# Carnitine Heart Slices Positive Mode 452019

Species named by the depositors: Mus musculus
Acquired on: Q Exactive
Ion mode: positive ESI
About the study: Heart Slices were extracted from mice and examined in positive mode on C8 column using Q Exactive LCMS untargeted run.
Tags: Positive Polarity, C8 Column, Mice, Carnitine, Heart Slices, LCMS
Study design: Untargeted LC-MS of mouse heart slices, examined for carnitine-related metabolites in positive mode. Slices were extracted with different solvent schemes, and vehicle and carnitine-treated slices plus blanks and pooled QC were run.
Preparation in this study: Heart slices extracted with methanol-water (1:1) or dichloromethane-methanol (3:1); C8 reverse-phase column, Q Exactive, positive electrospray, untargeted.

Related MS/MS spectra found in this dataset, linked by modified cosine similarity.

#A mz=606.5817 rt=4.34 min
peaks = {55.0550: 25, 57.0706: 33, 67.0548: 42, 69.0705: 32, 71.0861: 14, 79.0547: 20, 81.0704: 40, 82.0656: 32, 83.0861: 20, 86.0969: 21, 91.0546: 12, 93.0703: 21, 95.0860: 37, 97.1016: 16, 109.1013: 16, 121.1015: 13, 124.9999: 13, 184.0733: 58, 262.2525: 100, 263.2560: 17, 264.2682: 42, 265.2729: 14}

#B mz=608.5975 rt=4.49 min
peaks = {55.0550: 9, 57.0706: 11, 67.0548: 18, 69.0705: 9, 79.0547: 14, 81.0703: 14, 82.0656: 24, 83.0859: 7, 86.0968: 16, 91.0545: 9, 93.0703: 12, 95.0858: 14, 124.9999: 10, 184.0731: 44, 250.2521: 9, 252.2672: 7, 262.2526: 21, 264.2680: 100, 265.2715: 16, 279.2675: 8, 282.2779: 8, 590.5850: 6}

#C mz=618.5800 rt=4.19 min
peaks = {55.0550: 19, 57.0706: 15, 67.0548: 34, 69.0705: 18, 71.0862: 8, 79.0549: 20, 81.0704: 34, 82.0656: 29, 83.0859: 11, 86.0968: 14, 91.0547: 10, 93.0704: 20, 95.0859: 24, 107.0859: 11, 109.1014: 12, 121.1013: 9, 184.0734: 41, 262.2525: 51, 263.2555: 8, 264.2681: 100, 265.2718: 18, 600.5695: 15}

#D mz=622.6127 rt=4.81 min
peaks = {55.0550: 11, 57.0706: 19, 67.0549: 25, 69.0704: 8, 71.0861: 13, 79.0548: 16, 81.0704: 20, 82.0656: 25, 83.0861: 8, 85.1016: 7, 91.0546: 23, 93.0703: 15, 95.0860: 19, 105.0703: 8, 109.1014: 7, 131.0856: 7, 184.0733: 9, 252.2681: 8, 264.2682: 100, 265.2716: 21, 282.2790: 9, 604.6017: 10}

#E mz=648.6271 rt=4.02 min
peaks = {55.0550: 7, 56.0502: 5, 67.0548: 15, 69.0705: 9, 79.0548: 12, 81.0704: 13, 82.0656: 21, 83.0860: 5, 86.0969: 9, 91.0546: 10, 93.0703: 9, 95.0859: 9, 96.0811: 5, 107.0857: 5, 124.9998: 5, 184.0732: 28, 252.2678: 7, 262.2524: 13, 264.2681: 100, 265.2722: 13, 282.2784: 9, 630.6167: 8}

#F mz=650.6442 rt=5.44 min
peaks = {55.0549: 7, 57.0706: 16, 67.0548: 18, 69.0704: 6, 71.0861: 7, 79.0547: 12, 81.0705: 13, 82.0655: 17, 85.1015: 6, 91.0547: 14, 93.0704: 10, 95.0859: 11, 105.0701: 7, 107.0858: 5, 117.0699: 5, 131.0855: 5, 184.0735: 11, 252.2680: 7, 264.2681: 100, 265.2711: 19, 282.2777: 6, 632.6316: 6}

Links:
E - C: 30.0471 (+C2H6)
D - C: 4.0327 (+H4)
C - A: 11.9983 (+C)
E - B: 40.0295 (+C3H4)
F - D: 28.0315 (+C2H4)

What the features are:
C: Level 3: Cer 40:3;O2 | C40H75NO3 | [M+H]+.
E: ceramide; Cer 18:1;O2/24:1; C42H81NO3; [M+H]+.
D: ceramide; Cer 18:1;O2/22:0; C40H79NO3; [M+H]+.
A: ceramide; Cer 39:2;O2; C39H75NO3; [M+H]+.
B: Cer 18:1;O2/21:0, C39H77NO3, [M+H]+; ceramide by its class-specific fragments.
F: Ion C42H84NO3+, likely [M+H]+ of C42H83NO3; structure open. Class: Sphingolipids.
